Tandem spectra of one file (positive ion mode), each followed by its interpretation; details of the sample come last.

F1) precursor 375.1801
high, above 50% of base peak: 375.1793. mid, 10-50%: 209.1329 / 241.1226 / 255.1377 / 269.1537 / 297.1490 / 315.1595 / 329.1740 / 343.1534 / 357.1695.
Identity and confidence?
The ion is C21H27O6+. Estimated probability 1.00. Eluted at 518 s.
Annotated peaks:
209.1329 = C16H17+ loss of C5H10O6
241.1226 = C16H17O2+ loss of C5H10O4
255.1377 = C17H19O2+ loss of C4H8O4
269.1537 = C18H21O2+ loss of C3H6O4
297.1490 = C19H21O3+ loss of C2H6O3
315.1595 = C19H23O4+ loss of C2H4O2
357.1695 = C21H25O5+ loss of H2O
375.1793 = C21H27O6+ precursor

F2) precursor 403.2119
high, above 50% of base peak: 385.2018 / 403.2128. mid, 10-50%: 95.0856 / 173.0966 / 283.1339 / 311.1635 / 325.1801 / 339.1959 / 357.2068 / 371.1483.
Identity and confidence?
The ion is C23H31O6+. Estimated probability 0.99. Eluted at 530 s.
Annotated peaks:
95.0856 = C7H11+
173.0966 = C12H13O+
283.1339 = C18H19O3+ loss of C5H12O3
325.1801 = C21H25O3+ loss of C2H6O3
339.1959 = C22H27O3+ loss of CH2O2 + H2O
357.2068 = C22H29O4+ loss of CH2O2
385.2018 = C23H29O5+ loss of H2O
403.2128 = C23H31O6+ precursor

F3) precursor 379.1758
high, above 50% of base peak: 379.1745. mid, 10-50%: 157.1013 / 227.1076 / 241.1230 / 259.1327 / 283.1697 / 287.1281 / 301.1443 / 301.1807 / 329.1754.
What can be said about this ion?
C20H27O7+; most likely C20H26O7 as [M+H]+. No structure assigned. Estimated probability 0.72. Eluted at 527 s.
Annotated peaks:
157.1013 = C12H13+
227.1076 = C15H15O2+ loss of C5H12O5
241.1230 = C16H17O2+ loss of C4H10O5
259.1327 = C16H19O3+ loss of C4H8O4
283.1697 = C19H23O2+ loss of CH4O5
287.1281 = C17H19O4+ loss of C3H8O3
301.1443 = C18H21O4+ loss of C2H6O3
301.1807 = C19H25O3+ loss of CH2O4
379.1745 = C20H27O7+ precursor

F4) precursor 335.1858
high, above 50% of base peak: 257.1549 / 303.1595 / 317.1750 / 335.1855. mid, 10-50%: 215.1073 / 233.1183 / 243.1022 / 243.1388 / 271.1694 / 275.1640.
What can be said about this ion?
The ion is C19H27O5+. Estimated probability 1.00. Eluted at 526 s.
Annotated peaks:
215.1073 = C14H15O2+ loss of C5H12O3
233.1183 = C14H17O3+ loss of C5H10O2
243.1388 = C16H19O2+ loss of C3H8O3
257.1549 = C17H21O2+ loss of C2H6O3
271.1694 = C18H23O2+ loss of CH2O2 + H2O
275.1640 = C17H23O3+ loss of C2H4O2
303.1595 = C18H23O4+ loss of CH4O
317.1750 = C19H25O4+ loss of H2O
335.1855 = C19H27O5+ precursor

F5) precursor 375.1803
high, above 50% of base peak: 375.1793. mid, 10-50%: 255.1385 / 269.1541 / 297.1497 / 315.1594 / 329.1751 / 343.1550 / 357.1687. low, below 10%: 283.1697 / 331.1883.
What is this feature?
The ion is C21H27O6+. Estimated probability 1.00. Eluted at 510 s.
Annotated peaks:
255.1385 = C17H19O2+ loss of C4H8O4
269.1541 = C18H21O2+ loss of C3H6O4
283.1697 = C19H23O2+ loss of C2H4O4
297.1497 = C19H21O3+ loss of C2H6O3
315.1594 = C19H23O4+ loss of C2H4O2
329.1751 = C20H25O4+ loss of CH2O2
343.1550 = C20H23O5+ loss of CH4O
375.1793 = C21H27O6+ precursor

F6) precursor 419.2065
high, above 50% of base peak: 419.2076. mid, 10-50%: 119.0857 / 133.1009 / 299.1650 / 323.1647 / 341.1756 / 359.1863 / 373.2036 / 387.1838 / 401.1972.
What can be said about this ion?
The ion is C23H31O7+. Estimated probability 1.00. Eluted at 512 s.
Annotated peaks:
119.0857 = C9H11+
133.1009 = C10H13+
299.1650 = C19H23O3+ loss of C4H8O4
323.1647 = C21H23O3+ loss of C2H8O4
341.1756 = C21H25O4+ loss of C2H6O3
359.1863 = C21H27O5+ loss of C2H4O2
401.1972 = C23H29O6+ loss of H2O
419.2076 = C23H31O7+ precursor

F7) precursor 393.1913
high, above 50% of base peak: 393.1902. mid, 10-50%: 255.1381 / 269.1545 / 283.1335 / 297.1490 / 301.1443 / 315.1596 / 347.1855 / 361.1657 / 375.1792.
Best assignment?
C21H29O7+; most likely C21H28O7 as [M+H]+. No structure assigned. Estimated probability 0.85. Eluted at 507 s.
Annotated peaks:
255.1381 = C17H19O2+ loss of C4H10O5
269.1545 = C18H21O2+ loss of C3H8O5
283.1335 = C18H19O3+ loss of C3H10O4
297.1490 = C19H21O3+ loss of C2H8O4
301.1443 = C18H21O4+ loss of C3H8O3
315.1596 = C19H23O4+ loss of C2H6O3
347.1855 = C20H27O5+ loss of CH2O2
361.1657 = C20H25O6+ loss of CH4O
393.1902 = C21H29O7+ precursor

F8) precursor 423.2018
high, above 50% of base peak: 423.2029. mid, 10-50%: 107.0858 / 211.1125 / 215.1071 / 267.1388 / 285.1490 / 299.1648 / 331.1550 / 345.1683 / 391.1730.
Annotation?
C22H31O8+; most likely C22H30O8 as [M+H]+. No structure assigned. Estimated probability 0.91. Eluted at 527 s.
Possible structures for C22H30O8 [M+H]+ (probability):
Picrasin F, COC1=CC(C)C2CC3OC(=O)CC4(O)C(C)(O)C5OCOC5C(C2(C)C1=O)C34C 0.06
COC1=C(C)C2CC(=O)OC3CC4CC(O)C(OC)(OC)C(=O)C4(C)C(C1=O)C32C 0.05
other 0.89
Annotated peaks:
107.0858 = C8H11+
211.1125 = C15H15O+
215.1071 = C14H15O2+
285.1490 = C18H21O3+ loss of C4H10O5
299.1648 = C19H23O3+ loss of C3H8O5
331.1550 = C19H23O5+ loss of C3H8O3
423.2029 = C22H31O8+ precursor

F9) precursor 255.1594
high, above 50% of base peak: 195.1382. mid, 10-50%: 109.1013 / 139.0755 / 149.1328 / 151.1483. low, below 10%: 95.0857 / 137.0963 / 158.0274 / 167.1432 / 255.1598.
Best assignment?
The ion is C14H23O4+. Estimated probability 0.99. Eluted at 509 s.
Annotated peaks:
95.0857 = C7H11+ loss of C7H12O4
109.1013 = C8H13+ loss of C6H10O4
137.0963 = C9H13O+ loss of C5H10O3
139.0755 = C8H11O2+ loss of C6H12O2
149.1328 = C11H17+ loss of C3H6O4
151.1483 = C11H19+ loss of C3H4O4
167.1432 = C11H19O+ loss of C3H4O3
195.1382 = C12H19O2+ loss of C2H4O2
255.1598 = C14H23O4+ precursor

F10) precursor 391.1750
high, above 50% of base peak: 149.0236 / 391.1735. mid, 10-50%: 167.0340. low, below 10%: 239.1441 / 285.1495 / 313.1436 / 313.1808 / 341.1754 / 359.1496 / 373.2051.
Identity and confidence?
The ion is C21H27O7+. Estimated probability 1.00. Eluted at 517 s.
Annotated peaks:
149.0236 = C8H5O3+
167.0340 = C8H7O4+
239.1441 = C17H19O+ loss of C4H8O6
285.1495 = C18H21O3+ loss of C3H6O4
313.1436 = C19H21O4+ loss of C2H6O3
313.1808 = C20H25O3+ loss of CH2O4
359.1496 = C20H23O6+ loss of CH4O
391.1735 = C21H27O7+ precursor

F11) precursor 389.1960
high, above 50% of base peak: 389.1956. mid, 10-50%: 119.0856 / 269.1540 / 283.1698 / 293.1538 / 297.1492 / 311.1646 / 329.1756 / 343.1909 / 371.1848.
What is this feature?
The ion is C22H29O6+. Estimated probability 1.00. Eluted at 521 s.
Annotated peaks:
119.0856 = C9H11+
269.1540 = C18H21O2+ loss of C4H8O4
283.1698 = C19H23O2+ loss of C3H6O4
293.1538 = C20H21O2+ loss of C2H8O4
297.1492 = C19H21O3+ loss of C3H8O3
311.1646 = C20H23O3+ loss of C2H6O3
329.1756 = C20H25O4+ loss of C2H4O2
343.1909 = C21H27O4+ loss of CH2O2
371.1848 = C22H27O5+ loss of H2O
389.1956 = C22H29O6+ precursor

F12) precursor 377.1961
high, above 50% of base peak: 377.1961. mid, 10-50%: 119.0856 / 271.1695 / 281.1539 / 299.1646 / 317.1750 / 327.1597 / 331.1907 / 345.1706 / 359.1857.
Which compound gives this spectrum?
C21H29O6+; most likely C21H28O6 as [M+H]+. No structure assigned. Estimated probability 0.89. Eluted at 521 s.
Annotated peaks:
119.0856 = C9H11+
271.1695 = C18H23O2+ loss of C3H6O4
281.1539 = C19H21O2+ loss of C2H8O4
299.1646 = C19H23O3+ loss of C2H6O3
317.1750 = C19H25O4+ loss of C2H4O2
327.1597 = C20H23O4+ loss of CH6O2
331.1907 = C20H27O4+ loss of CH2O2
345.1706 = C20H25O5+ loss of CH4O
359.1857 = C21H27O5+ loss of H2O
377.1961 = C21H29O6+ precursor

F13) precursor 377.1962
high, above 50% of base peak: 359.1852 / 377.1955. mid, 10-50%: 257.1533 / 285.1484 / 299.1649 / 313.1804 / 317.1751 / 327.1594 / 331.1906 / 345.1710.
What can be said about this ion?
C21H29O6+; most likely C21H28O6 as [M+H]+. No structure assigned. Estimated probability 0.89. Eluted at 515 s.
Annotated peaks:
257.1533 = C17H21O2+ loss of C4H8O4
285.1484 = C18H21O3+ loss of C3H8O3
299.1649 = C19H23O3+ loss of C2H6O3
313.1804 = C20H25O3+ loss of CH2O2 + H2O
317.1751 = C19H25O4+ loss of C2H4O2
327.1594 = C20H23O4+ loss of CH6O2
331.1906 = C20H27O4+ loss of CH2O2
345.1710 = C20H25O5+ loss of CH4O
359.1852 = C21H27O5+ loss of H2O
377.1955 = C21H29O6+ precursor

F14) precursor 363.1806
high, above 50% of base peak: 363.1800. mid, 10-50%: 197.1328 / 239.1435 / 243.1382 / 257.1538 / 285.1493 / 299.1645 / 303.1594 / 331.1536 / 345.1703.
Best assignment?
C20H27O6+; most likely C20H26O6 as [M+H]+. No structure assigned. Estimated probability 0.85. Eluted at 511 s.
Annotated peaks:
197.1328 = C15H17+ loss of C5H10O6
239.1435 = C17H19O+ loss of C3H8O5
243.1382 = C16H19O2+ loss of C4H8O4
257.1538 = C17H21O2+ loss of C3H6O4
285.1493 = C18H21O3+ loss of C2H6O3
299.1645 = C19H23O3+ loss of CH2O2 + H2O
303.1594 = C18H23O4+ loss of C2H4O2
331.1536 = C19H23O5+ loss of CH4O
345.1703 = C20H25O5+ loss of H2O
363.1800 = C20H27O6+ precursor

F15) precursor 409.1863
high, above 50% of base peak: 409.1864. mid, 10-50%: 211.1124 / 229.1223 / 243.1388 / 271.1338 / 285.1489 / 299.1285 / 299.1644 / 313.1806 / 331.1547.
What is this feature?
C21H29O8+; most likely C21H28O8 as [M+H]+. No structure assigned. Estimated probability 0.84. Eluted at 520 s.
Annotated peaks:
211.1124 = C15H15O+ loss of C6H14O7
229.1223 = C15H17O2+ loss of C6H12O6
243.1388 = C16H19O2+ loss of C5H10O6
271.1338 = C17H19O3+ loss of C4H10O5
285.1489 = C18H21O3+ loss of C3H8O5
299.1285 = C18H19O4+ loss of C3H10O4
299.1644 = C19H23O3+ loss of C2H6O5
313.1806 = C20H25O3+ loss of CH4O5
331.1547 = C19H23O5+ loss of C2H6O3
409.1864 = C21H29O8+ precursor

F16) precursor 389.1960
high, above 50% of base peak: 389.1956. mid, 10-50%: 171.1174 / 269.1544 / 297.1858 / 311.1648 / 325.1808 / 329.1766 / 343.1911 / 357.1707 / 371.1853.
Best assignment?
The ion is C22H29O6+. Estimated probability 1.00. Eluted at 526 s.
Annotated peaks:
171.1174 = C13H15+
269.1544 = C18H21O2+ loss of C4H8O4
297.1858 = C20H25O2+ loss of C2H4O4
311.1648 = C20H23O3+ loss of C2H6O3
325.1808 = C21H25O3+ loss of CH2O2 + H2O
343.1911 = C21H27O4+ loss of CH2O2
357.1707 = C21H25O5+ loss of CH4O
371.1853 = C22H27O5+ loss of H2O
389.1956 = C22H29O6+ precursor

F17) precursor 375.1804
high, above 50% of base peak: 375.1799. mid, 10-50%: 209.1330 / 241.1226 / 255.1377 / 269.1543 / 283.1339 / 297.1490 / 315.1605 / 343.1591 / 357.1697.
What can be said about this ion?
The ion is C21H27O6+. Estimated probability 1.00. Eluted at 502 s.
Annotated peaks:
209.1330 = C16H17+ loss of C5H10O6
241.1226 = C16H17O2+ loss of C5H10O4
255.1377 = C17H19O2+ loss of C4H8O4
269.1543 = C18H21O2+ loss of C3H6O4
283.1339 = C18H19O3+ loss of C3H8O3
297.1490 = C19H21O3+ loss of C2H6O3
315.1605 = C19H23O4+ loss of C2H4O2
357.1697 = C21H25O5+ loss of H2O
375.1799 = C21H27O6+ precursor

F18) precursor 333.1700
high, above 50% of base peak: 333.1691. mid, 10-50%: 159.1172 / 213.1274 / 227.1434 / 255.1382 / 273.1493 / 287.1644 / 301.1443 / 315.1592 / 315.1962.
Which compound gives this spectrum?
The ion is C19H25O5+. Estimated probability 1.00. Eluted at 529 s.
Annotated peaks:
159.1172 = C12H15+ loss of C7H10O5
213.1274 = C15H17O+ loss of C4H8O4
227.1434 = C16H19O+ loss of C3H6O4
255.1382 = C17H19O2+ loss of C2H6O3
273.1493 = C17H21O3+ loss of C2H4O2
287.1644 = C18H23O3+ loss of CH2O2
301.1443 = C18H21O4+ loss of CH4O
315.1592 = C19H23O4+ loss of H2O
333.1691 = C19H25O5+ precursor

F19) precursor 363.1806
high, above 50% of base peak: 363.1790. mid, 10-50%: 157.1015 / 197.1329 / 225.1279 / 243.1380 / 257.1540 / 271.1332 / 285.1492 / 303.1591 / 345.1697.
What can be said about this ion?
The ion is C20H27O6+. Estimated probability 1.00. Eluted at 525 s.
Annotated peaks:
157.1015 = C12H13+
197.1329 = C15H17+ loss of C5H10O6
225.1279 = C16H17O+ loss of C4H10O5
243.1380 = C16H19O2+ loss of C4H8O4
257.1540 = C17H21O2+ loss of C3H6O4
271.1332 = C17H19O3+ loss of C3H8O3
285.1492 = C18H21O3+ loss of C2H6O3
303.1591 = C18H23O4+ loss of C2H4O2
345.1697 = C20H25O5+ loss of H2O
363.1790 = C20H27O6+ precursor

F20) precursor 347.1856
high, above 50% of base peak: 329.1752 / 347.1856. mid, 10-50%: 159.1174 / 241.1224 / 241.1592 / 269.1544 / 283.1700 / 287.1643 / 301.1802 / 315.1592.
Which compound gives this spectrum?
The ion is C20H27O5+. Estimated probability 0.99. Eluted at 523 s.
Annotated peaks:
159.1174 = C12H15+ loss of C8H12O5
241.1224 = C16H17O2+ loss of C4H10O3
241.1592 = C17H21O+ loss of C3H6O4
269.1544 = C18H21O2+ loss of C2H6O3
283.1700 = C19H23O2+ loss of CH2O2 + H2O
287.1643 = C18H23O3+ loss of C2H4O2
301.1802 = C19H25O3+ loss of CH2O2
315.1592 = C19H23O4+ loss of CH4O
329.1752 = C20H25O4+ loss of H2O
347.1856 = C20H27O5+ precursor

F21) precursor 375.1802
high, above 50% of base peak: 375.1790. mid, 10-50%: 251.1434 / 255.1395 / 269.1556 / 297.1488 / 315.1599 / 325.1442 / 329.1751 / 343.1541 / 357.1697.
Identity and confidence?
The ion is C21H27O6+. Estimated probability 1.00. Eluted at 531 s.
Annotated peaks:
251.1434 = C18H19O+ loss of C3H8O5
297.1488 = C19H21O3+ loss of C2H6O3
315.1599 = C19H23O4+ loss of C2H4O2
325.1442 = C20H21O4+ loss of CH6O2
329.1751 = C20H25O4+ loss of CH2O2
343.1541 = C20H23O5+ loss of CH4O
357.1697 = C21H25O5+ loss of H2O
375.1790 = C21H27O6+ precursor

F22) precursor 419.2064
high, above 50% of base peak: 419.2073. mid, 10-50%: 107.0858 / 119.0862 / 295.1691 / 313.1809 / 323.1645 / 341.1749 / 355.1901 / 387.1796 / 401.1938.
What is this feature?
The ion is C23H31O7+. Estimated probability 1.00. Eluted at 518 s.
Annotated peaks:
107.0858 = C8H11+
119.0862 = C9H11+
295.1691 = C20H23O2+ loss of C3H8O5
313.1809 = C20H25O3+ loss of C3H6O4
323.1645 = C21H23O3+ loss of C2H8O4
341.1749 = C21H25O4+ loss of C2H6O3
355.1901 = C22H27O4+ loss of CH2O2 + H2O
419.2073 = C23H31O7+ precursor

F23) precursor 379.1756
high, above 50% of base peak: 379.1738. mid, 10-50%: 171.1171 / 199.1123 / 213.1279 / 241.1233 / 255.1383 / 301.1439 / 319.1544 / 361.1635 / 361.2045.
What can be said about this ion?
The ion is C20H27O7+. Estimated probability 1.00. Eluted at 505 s.
Annotated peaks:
171.1171 = C13H15+
199.1123 = C14H15O+ loss of C6H12O6
213.1279 = C15H17O+ loss of C5H10O6
241.1233 = C16H17O2+ loss of C4H10O5
255.1383 = C17H19O2+ loss of C3H8O5
301.1439 = C18H21O4+ loss of C2H6O3
319.1544 = C18H23O5+ loss of C2H4O2
379.1738 = C20H27O7+ precursor

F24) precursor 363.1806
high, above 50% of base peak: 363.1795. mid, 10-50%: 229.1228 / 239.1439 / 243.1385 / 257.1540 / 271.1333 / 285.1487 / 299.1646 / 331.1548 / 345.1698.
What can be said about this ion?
C20H27O6+; most likely C20H26O6 as [M+H]+. No structure assigned. Estimated probability 0.88. Eluted at 519 s.
Annotated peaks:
229.1228 = C15H17O2+ loss of C5H10O4
239.1439 = C17H19O+ loss of C3H8O5
243.1385 = C16H19O2+ loss of C4H8O4
257.1540 = C17H21O2+ loss of C3H6O4
271.1333 = C17H19O3+ loss of C3H8O3
285.1487 = C18H21O3+ loss of C2H6O3
299.1646 = C19H23O3+ loss of CH2O2 + H2O
331.1548 = C19H23O5+ loss of CH4O
345.1698 = C20H25O5+ loss of H2O
363.1795 = C20H27O6+ precursor

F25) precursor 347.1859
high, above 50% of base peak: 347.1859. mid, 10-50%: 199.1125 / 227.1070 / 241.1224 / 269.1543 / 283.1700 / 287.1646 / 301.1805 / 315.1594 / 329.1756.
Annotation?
The ion is C20H27O5+. Estimated probability 1.00. Eluted at 510 s.
Annotated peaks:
199.1125 = C14H15O+ loss of C6H12O4
227.1070 = C15H15O2+ loss of C5H12O3
241.1224 = C16H17O2+ loss of C4H10O3
269.1543 = C18H21O2+ loss of C2H6O3
283.1700 = C19H23O2+ loss of CH2O2 + H2O
287.1646 = C18H23O3+ loss of C2H4O2
301.1805 = C19H25O3+ loss of CH2O2
315.1594 = C19H23O4+ loss of CH4O
329.1756 = C20H25O4+ loss of H2O
347.1859 = C20H27O5+ precursor

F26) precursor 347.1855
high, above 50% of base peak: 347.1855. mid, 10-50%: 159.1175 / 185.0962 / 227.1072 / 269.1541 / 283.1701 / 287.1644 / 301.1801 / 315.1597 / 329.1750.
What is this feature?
The ion is C20H27O5+. Estimated probability 1.00. Eluted at 517 s.
Annotated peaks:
159.1175 = C12H15+ loss of C8H12O5
185.0962 = C13H13O+ loss of C7H14O4
227.1072 = C15H15O2+ loss of C5H12O3
269.1541 = C18H21O2+ loss of C2H6O3
283.1701 = C19H23O2+ loss of CH2O2 + H2O
287.1644 = C18H23O3+ loss of C2H4O2
301.1801 = C19H25O3+ loss of CH2O2
315.1597 = C19H23O4+ loss of CH4O
329.1750 = C20H25O4+ loss of H2O
347.1855 = C20H27O5+ precursor

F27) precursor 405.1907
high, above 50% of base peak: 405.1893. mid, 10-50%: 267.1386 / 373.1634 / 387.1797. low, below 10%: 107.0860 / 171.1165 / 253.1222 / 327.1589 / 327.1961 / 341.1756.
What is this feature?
The ion is C22H29O7+. Estimated probability 0.97. Eluted at 529 s.
Annotated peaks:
107.0860 = C8H11+
171.1165 = C13H15+
253.1222 = C17H17O2+ loss of C5H12O5
267.1386 = C18H19O2+ loss of C4H10O5
327.1589 = C20H23O4+ loss of C2H6O3
327.1961 = C21H27O3+ loss of CH2O4
341.1756 = C21H25O4+ loss of CH2O2 + H2O
387.1797 = C22H27O6+ loss of H2O
405.1893 = C22H29O7+ precursor

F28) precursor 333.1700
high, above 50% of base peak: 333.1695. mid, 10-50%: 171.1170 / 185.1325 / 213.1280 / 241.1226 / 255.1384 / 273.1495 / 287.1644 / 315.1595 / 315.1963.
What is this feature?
The ion is C19H25O5+. Estimated probability 1.00. Eluted at 507 s.
Annotated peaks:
171.1170 = C13H15+ loss of C6H10O5
185.1325 = C14H17+ loss of C5H8O5
213.1280 = C15H17O+ loss of C4H8O4
241.1226 = C16H17O2+ loss of C3H8O3
255.1384 = C17H19O2+ loss of C2H6O3
273.1495 = C17H21O3+ loss of C2H4O2
287.1644 = C18H23O3+ loss of CH2O2
315.1595 = C19H23O4+ loss of H2O
333.1695 = C19H25O5+ precursor

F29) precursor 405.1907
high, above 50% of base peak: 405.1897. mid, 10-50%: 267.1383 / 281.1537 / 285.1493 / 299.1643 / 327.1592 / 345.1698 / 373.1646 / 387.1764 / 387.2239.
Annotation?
The ion is C22H29O7+. Estimated probability 0.98. Eluted at 522 s.
Possible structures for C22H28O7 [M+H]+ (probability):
COC(=O)C1CC(OC)C(=O)C2C1(C)CCC1C(=O)OC(c3ccoc3)CC12C 0.19
other 0.81
Annotated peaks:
267.1383 = C18H19O2+ loss of C4H10O5
281.1537 = C19H21O2+ loss of C3H8O5
285.1493 = C18H21O3+ loss of C4H8O4
299.1643 = C19H23O3+ loss of C3H6O4
327.1592 = C20H23O4+ loss of C2H6O3
345.1698 = C20H25O5+ loss of C2H4O2
373.1646 = C21H25O6+ loss of CH4O
405.1897 = C22H29O7+ precursor

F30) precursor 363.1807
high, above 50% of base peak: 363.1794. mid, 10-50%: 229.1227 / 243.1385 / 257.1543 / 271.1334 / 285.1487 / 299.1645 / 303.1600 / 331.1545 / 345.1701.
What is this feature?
C20H27O6+; most likely C20H26O6 as [M+H]+. No structure assigned. Estimated probability 0.89. Eluted at 504 s.
Annotated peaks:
229.1227 = C15H17O2+ loss of C5H10O4
243.1385 = C16H19O2+ loss of C4H8O4
257.1543 = C17H21O2+ loss of C3H6O4
271.1334 = C17H19O3+ loss of C3H8O3
285.1487 = C18H21O3+ loss of C2H6O3
299.1645 = C19H23O3+ loss of CH2O2 + H2O
303.1600 = C18H23O4+ loss of C2H4O2
331.1545 = C19H23O5+ loss of CH4O
345.1701 = C20H25O5+ loss of H2O
363.1794 = C20H27O6+ precursor

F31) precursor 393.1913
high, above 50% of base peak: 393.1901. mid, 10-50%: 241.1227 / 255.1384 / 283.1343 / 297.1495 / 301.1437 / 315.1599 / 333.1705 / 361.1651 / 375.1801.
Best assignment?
C21H29O7+; most likely C21H28O7 as [M+H]+. No structure assigned. Estimated probability 0.86. Eluted at 532 s.
Annotated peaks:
241.1227 = C16H17O2+ loss of C5H12O5
255.1384 = C17H19O2+ loss of C4H10O5
297.1495 = C19H21O3+ loss of C2H8O4
301.1437 = C18H21O4+ loss of C3H8O3
315.1599 = C19H23O4+ loss of C2H6O3
333.1705 = C19H25O5+ loss of C2H4O2
361.1651 = C20H25O6+ loss of CH4O
375.1801 = C21H27O6+ loss of H2O
393.1901 = C21H29O7+ precursor

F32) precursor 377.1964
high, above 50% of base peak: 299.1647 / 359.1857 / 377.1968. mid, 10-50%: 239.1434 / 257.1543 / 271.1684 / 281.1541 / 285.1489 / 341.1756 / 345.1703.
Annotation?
C21H29O6+; most likely C21H28O6 as [M+H]+. No structure assigned. Estimated probability 0.91. Eluted at 509 s.
Annotated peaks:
239.1434 = C17H19O+ loss of C4H10O5
257.1543 = C17H21O2+ loss of C4H8O4
281.1541 = C19H21O2+ loss of C2H8O4
285.1489 = C18H21O3+ loss of C3H8O3
299.1647 = C19H23O3+ loss of C2H6O3
341.1756 = C21H25O4+ loss of 2 H2O
345.1703 = C20H25O5+ loss of CH4O
359.1857 = C21H27O5+ loss of H2O
377.1968 = C21H29O6+ precursor

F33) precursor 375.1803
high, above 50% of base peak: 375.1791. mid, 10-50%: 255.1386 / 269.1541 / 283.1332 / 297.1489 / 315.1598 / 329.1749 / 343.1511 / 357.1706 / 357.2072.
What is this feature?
The ion is C21H27O6+. Estimated probability 1.00. Eluted at 525 s.
Annotated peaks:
255.1386 = C17H19O2+ loss of C4H8O4
269.1541 = C18H21O2+ loss of C3H6O4
283.1332 = C18H19O3+ loss of C3H8O3
297.1489 = C19H21O3+ loss of C2H6O3
315.1598 = C19H23O4+ loss of C2H4O2
329.1749 = C20H25O4+ loss of CH2O2
357.1706 = C21H25O5+ loss of H2O
375.1791 = C21H27O6+ precursor

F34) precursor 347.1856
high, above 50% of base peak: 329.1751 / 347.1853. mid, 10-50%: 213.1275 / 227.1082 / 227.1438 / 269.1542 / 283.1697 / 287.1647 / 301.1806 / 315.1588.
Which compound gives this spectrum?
The ion is C20H27O5+. Estimated probability 1.00. Eluted at 529 s.
Annotated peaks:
213.1275 = C15H17O+ loss of C5H10O4
227.1438 = C16H19O+ loss of C4H8O4
269.1542 = C18H21O2+ loss of C2H6O3
283.1697 = C19H23O2+ loss of CH2O2 + H2O
287.1647 = C18H23O3+ loss of C2H4O2
301.1806 = C19H25O3+ loss of CH2O2
315.1588 = C19H23O4+ loss of CH4O
329.1751 = C20H25O4+ loss of H2O
347.1853 = C20H27O5+ precursor

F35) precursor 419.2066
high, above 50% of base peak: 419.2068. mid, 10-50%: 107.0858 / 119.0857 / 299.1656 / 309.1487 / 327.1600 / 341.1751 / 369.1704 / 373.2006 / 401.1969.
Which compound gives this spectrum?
The ion is C23H31O7+. Estimated probability 0.99. Eluted at 526 s.
Annotated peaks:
107.0858 = C8H11+
119.0857 = C9H11+
299.1656 = C19H23O3+ loss of C4H8O4
309.1487 = C20H21O3+ loss of C3H10O4
327.1600 = C20H23O4+ loss of C3H8O3
341.1751 = C21H25O4+ loss of C2H6O3
369.1704 = C22H25O5+ loss of CH6O2
373.2006 = C22H29O5+ loss of CH2O2
401.1969 = C23H29O6+ loss of H2O
419.2068 = C23H31O7+ precursor

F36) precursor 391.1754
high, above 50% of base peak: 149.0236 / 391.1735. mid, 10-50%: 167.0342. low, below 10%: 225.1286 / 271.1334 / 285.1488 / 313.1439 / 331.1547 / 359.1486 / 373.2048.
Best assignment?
C21H27O7+; most likely C21H26O7 as [M+H]+. No structure assigned. Estimated probability 0.78. Eluted at 507 s.
Annotated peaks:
149.0236 = C8H5O3+
167.0342 = C8H7O4+
225.1286 = C16H17O+ loss of C5H10O6
271.1334 = C17H19O3+ loss of C4H8O4
285.1488 = C18H21O3+ loss of C3H6O4
313.1439 = C19H21O4+ loss of C2H6O3
331.1547 = C19H23O5+ loss of C2H4O2
359.1486 = C20H23O6+ loss of CH4O
391.1735 = C21H27O7+ precursor

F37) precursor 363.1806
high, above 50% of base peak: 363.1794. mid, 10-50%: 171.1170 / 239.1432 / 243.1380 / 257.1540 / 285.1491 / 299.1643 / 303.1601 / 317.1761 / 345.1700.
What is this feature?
C20H27O6+; most likely C20H26O6 as [M+H]+. No structure assigned. Estimated probability 0.85. Eluted at 531 s.
Annotated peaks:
171.1170 = C13H15+ loss of C7H12O6
239.1432 = C17H19O+ loss of C3H8O5
243.1380 = C16H19O2+ loss of C4H8O4
257.1540 = C17H21O2+ loss of C3H6O4
285.1491 = C18H21O3+ loss of C2H6O3
299.1643 = C19H23O3+ loss of CH2O2 + H2O
303.1601 = C18H23O4+ loss of C2H4O2
317.1761 = C19H25O4+ loss of CH2O2
345.1700 = C20H25O5+ loss of H2O
363.1794 = C20H27O6+ precursor

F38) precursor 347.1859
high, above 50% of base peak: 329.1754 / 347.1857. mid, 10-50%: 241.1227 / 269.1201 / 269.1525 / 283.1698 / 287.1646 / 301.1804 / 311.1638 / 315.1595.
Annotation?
The ion is C20H27O5+. Estimated probability 1.00. Eluted at 503 s.
Annotated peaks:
241.1227 = C16H17O2+ loss of C4H10O3
283.1698 = C19H23O2+ loss of CH2O2 + H2O
287.1646 = C18H23O3+ loss of C2H4O2
301.1804 = C19H25O3+ loss of CH2O2
311.1638 = C20H23O3+ loss of 2 H2O
315.1595 = C19H23O4+ loss of CH4O
329.1754 = C20H25O4+ loss of H2O
347.1857 = C20H27O5+ precursor

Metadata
Source given for the study: environmental samples
Mass spectrometer: Q Exactive
Preparation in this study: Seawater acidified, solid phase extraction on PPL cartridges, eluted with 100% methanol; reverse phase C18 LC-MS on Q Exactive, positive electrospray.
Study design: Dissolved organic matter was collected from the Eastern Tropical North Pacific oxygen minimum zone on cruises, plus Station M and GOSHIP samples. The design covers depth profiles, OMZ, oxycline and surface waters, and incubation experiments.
Extract: solid phase extraction (PPL), methanol
Method: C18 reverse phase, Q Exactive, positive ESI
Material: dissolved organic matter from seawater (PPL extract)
Title: Lab ETNP 2017 and 2018
